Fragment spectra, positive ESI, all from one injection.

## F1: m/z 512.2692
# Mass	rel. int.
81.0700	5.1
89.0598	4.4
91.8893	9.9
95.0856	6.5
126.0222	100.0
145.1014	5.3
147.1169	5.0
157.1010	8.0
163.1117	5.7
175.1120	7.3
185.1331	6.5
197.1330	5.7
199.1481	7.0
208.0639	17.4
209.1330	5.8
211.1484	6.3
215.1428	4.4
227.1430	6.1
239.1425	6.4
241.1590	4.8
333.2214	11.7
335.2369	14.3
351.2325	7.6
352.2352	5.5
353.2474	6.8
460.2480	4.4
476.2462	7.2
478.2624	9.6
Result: Ion formula probably C26H42NO7S+. Another ion of the same compound would help confirm this. Estimated probability 0.54. Eluted at 3.1 min.
Peak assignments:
- 476.2462 C26H38NO5S+ (2 H2O lost)
- 353.2474 C24H33O2+
- 351.2325 C24H31O2+
- 335.2369 C24H31O+
- 333.2214 C24H29O+
- 241.1590 C17H21O+
- 239.1425 C17H19O+
- 227.1430 C16H19O+
- 215.1428 C15H19O+
- 211.1484 C16H19+
- 209.1330 C16H17+
- 208.0639 C7H14NO4S+
- 199.1481 C15H19+
- 197.1330 C15H17+
- 185.1331 C14H17+
- 175.1120 C12H15O+
- 163.1117 C11H15O+
- 157.1010 C12H13+
- 147.1169 C11H15+
- 145.1014 C11H13+
- 126.0222 C2H8NO3S+
- 95.0856 C7H11+
- 81.0700 C6H9+

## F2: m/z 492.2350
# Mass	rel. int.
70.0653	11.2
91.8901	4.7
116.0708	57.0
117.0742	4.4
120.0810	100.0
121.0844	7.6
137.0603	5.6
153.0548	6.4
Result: Likely formula C24H33N3O8 ([M+H]+, ion C24H34N3O8+). Likely class: Carboxylic acids and derivatives. Estimated probability 0.96. Eluted at 3.4 min.
Peak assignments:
- 153.0548 C8H9O3+
- 137.0603 C8H9O2+
- 120.0810 C8H10N+
- 116.0708 C5H10NO2+
- 70.0653 C4H8N+

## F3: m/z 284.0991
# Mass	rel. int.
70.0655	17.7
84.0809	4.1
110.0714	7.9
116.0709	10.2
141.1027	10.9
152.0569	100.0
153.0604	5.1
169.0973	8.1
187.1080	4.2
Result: Likely formula C10H13N5O5 ([M+H]+, ion C10H14N5O5+). Estimated probability 0.93. Eluted at 0.4 min.
Peak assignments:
- 169.0973 C8H13N2O2+
- 152.0569 C5H6N5O+
- 141.1027 C7H13N2O+
- 116.0709 C5H10NO2+
- 110.0714 C5H8N3+
- 84.0809 C5H10N+
- 70.0655 C4H8N+
Chance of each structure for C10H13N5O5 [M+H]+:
- 0.17 Guanosine, Nc1nc2c(ncn2C2OC(CO)C(O)C2O)c(=O)[nH]1
- 0.04 Crotonoside, Nc1nc(O)nc2c1ncn2C1OC(CO)C(O)C1O
- 0.79 something else

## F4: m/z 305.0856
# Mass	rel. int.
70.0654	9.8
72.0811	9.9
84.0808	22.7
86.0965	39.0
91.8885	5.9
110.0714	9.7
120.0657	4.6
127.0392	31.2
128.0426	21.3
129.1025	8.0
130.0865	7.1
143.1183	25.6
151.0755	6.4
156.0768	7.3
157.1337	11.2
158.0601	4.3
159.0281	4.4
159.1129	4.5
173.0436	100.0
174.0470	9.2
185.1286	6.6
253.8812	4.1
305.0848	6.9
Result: Likely formula C11H14N4O5 ([M+Na]+, ion C11H14N4NaO5+). Estimated probability 0.90. Eluted at 0.5 min.
Peak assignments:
- 305.0848 precursor
- 173.0436 C6H6N4NaO+
- 159.0281 C5H4N4NaO+
- 158.0601 C10H8NO+
- 156.0768 C6H10N3O2+
- 151.0755 C9H11O2+
- 130.0865 C6H12NO2+
- 127.0392 C6H7O3+
- 120.0657 C4H10NO3+
- 110.0714 C5H8N3+
- 86.0965 C5H12N+
- 84.0808 C5H10N+
- 72.0811 C4H10N+
- 70.0654 C4H8N+
Chance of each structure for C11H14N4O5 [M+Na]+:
- 0.08 1-Methylinosine, Cn1cnc2c(ncn2C2OC(CO)C(O)C2O)c1=O
- 0.06 6-O-methylinosine, COc1ncnc2c1ncn2C1OC(CO)C(O)C1O
- 0.86 something else

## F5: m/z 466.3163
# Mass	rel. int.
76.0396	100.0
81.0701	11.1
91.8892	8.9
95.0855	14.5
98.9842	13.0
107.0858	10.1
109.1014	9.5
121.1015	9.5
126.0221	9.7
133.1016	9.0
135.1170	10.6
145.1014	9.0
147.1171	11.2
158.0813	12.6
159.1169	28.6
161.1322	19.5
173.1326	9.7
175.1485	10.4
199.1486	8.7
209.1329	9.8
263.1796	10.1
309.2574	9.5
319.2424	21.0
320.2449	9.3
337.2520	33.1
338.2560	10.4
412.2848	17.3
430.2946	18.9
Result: C26H43NO6, [M+H]+: glycohyocholic acid or an isomer (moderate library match). CC(CCC(=O)NCC(=O)O)C1CCC2C3C(O)C(O)C4CC(O)CCC4(C)C3CCC12C Alternative with the same formula: glycocholic acid (CC(CCC(=O)NCC(=O)O)C1CCC2C3C(O)CC4CC(O)CCC4(C)C3CC(O)C12C). Eluted at 3.7 min.
Peak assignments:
- 412.2848 C26H38NO3+ (3 H2O lost)
- 337.2520 C24H33O+
- 319.2424 C24H31+
- 309.2574 C23H33+
- 209.1329 C16H17+
- 199.1486 C15H19+
- 175.1485 C13H19+
- 173.1326 C13H17+
- 161.1322 C12H17+
- 159.1169 C12H15+
- 158.0813 C7H12NO3+
- 147.1171 C11H15+
- 109.1014 C8H13+
- 107.0858 C8H11+
- 95.0855 C7H11+
- 81.0701 C6H9+
- 76.0396 C2H6NO2+

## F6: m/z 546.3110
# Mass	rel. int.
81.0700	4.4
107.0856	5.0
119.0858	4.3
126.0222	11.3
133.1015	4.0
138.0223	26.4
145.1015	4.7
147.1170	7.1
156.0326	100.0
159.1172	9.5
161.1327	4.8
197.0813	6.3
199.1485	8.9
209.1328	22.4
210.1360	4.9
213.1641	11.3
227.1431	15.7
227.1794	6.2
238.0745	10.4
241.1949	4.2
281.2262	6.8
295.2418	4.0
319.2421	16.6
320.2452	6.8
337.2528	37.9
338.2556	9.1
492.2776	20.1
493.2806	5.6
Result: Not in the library, but it fragments like Taurocholic acid (CC(CCC(=O)NCCS(=O)(=O)O)C1CCC2C3C(O)CC4CC(O)CCC4(C)C3CC(O)C12C) offset by +30.0106 = +CH2O. Ion C27H48NO8S+, neutral C27H47NO8S. Treat the relationship as a lead only. Eluted at 3.5 min.
Peak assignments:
- 492.2776 C27H42NO5S+ (3 H2O lost)
- 337.2528 C24H33O+
- 319.2421 C24H31+
- 295.2418 C22H31+
- 241.1949 C18H25+
- 238.0745 C8H16NO5S+
- 227.1794 C17H23+
- 227.1431 C16H19O+
- 213.1641 C16H21+
- 209.1328 C16H17+
- 199.1485 C15H19+
- 161.1327 C12H17+
- 159.1172 C12H15+
- 156.0326 C3H10NO4S+
- 147.1170 C11H15+
- 145.1015 C11H13+
- 133.1015 C10H13+
- 126.0222 C2H8NO3S+
- 119.0858 C9H11+
- 107.0856 C8H11+
- 81.0700 C6H9+

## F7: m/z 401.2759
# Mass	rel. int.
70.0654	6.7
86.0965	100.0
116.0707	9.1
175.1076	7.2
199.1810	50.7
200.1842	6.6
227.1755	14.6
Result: Likely formula C19H36N4O5 ([M+H]+, ion C19H37N4O5+). Estimated probability 0.96. Eluted at 2.6 min.
Peak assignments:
- 227.1755 C12H23N2O2+
- 199.1810 C11H23N2O+
- 175.1076 C7H15N2O3+
- 116.0707 C5H10NO2+
- 86.0965 C5H12N+
- 70.0654 C4H8N+

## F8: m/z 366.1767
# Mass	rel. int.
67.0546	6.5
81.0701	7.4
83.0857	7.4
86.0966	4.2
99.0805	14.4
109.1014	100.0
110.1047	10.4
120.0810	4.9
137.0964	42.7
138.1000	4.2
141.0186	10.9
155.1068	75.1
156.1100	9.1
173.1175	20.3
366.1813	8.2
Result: Likely formula C15H24O9 ([M+NH4]+, ion C15H28NO9+). Estimated probability 0.91. Eluted at 2.7 min.
Peak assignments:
- 173.1175 C9H17O3+
- 155.1068 C9H15O2+
- 141.0186 C6H5O4+
- 137.0964 C9H13O+
- 109.1014 C8H13+
- 99.0805 C6H11O+
- 83.0857 C6H11+
- 81.0701 C6H9+
- 67.0546 C5H7+

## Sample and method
Organism or sample type: Mus musculus
Acquired on: Q Exactive
Sample metadata: treatment: mono-colonized with Lactobacillus rhamnosus; material: feces
Study: Mono-Colonized GF Reporter Mice
Keywords: Germ-free, Mouse
